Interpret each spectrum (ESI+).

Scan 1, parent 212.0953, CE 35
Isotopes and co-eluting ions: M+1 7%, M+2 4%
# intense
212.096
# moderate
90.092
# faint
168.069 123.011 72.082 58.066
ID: Composition C7H18NO4S+; not identified further. Likely class: Organic sulfonic acids and derivatives. Estimated probability 1.00. Elutes at 5.2 min.
Fragment ions: 212.096: C7H18NO4S+ (precursor); 168.069: C5H14NO3S+ (loss of C2H4O); 123.011: C3H7O3S+ (loss of C4H11NO); 90.092: C4H12NO+ (loss of C3H6O3S); 72.082: C4H10N+ (loss of C3H8O4S)
Possible structures for C7H17NO4S [M+H]+ (probability): C[N+](C)(CCO)CCCS(=O)(=O)[O-]: 30%; not listed: 70%

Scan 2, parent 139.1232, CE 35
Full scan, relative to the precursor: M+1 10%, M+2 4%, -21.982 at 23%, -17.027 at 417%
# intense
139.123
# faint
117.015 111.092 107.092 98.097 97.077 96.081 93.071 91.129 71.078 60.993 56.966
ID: Composition C8H15N2+; not identified further. Estimated probability 0.96. Elutes at 5.2 min.
Fragment ions: 139.123: C8H15N2+ (precursor); 111.092: C6H11N2+ (loss of C2H4); 98.097: C6H12N+ (loss of C2H3N); 97.077: C5H9N2+ (loss of C3H6); 96.081: C6H10N+ (loss of C2H5N); 93.071: C7H9+ (loss of CH6N2)

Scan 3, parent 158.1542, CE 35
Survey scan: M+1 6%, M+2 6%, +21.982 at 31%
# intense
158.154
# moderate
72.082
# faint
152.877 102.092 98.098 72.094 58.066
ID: Composition C9H20NO+; not identified further. Estimated probability 0.97. Elutes at 5.3 min.
Fragment ions: 158.154: C9H20NO+ (precursor); 102.092: C5H12NO+ (loss of C4H8); 98.098: C6H12N+ (loss of C3H8O); 72.082: C4H10N+ (loss of C5H10O); 58.066: C3H8N+ (loss of C6H12O)
Possible structures (probability): 4,4-dimethyl-2-(2-methylpropyl)-1,3-oxazolidine, CC(C)CC1NC(C)(C)CO1 as [M+H]+: 9%; 1-(1,1-dimethylpiperidin-1-ium-2-yl)ethanol, CC(O)C1CCCC[N+]1(C)C as [M]+: 5%; 1,2,2,6-tetramethylpiperidin-4-ol, CC1CC(O)CC(C)(C)N1C as [M+H]+ (in silico): 4%; not listed: 82%

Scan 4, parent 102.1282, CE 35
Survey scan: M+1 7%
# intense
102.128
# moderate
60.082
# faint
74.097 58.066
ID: Composition C6H16N+; not identified further. Likely class: Organonitrogen compounds. Estimated probability 1.00. Elutes at 5.4 min.
Fragment ions: 102.128: C6H16N+ (precursor); 74.097: C4H12N+ (loss of C2H4); 60.082: C3H10N+ (loss of C3H6); 58.066: C3H8N+ (loss of C3H8)

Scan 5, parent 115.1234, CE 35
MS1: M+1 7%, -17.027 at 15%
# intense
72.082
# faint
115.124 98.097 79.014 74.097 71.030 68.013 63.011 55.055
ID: Likely formula C6H14N2 ([M+H]+, ion C6H15N2+). Estimated probability 0.72. Elutes at 5.4 min.
Fragment ions: 115.124: C6H15N2+ (precursor); 98.097: C6H12N+ (loss of NH3); 72.082: C4H10N+ (loss of C2H5N); 55.055: C4H7+ (loss of C2H8N2)

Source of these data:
Organism or sample type: Mus musculus
Instrument: Thermo Q Exactive Orbitrap
Study design: Primary NK cells from human blood and mouse spleen were profiled by metabolomics either freshly isolated or after 3 days of IL-2/IL-15 culture. The design compares naive and cytokine-activated NK cells.
Run details: material: primary NK cells from spleen; treatment: IL-2 and IL-15 stimulation
Title: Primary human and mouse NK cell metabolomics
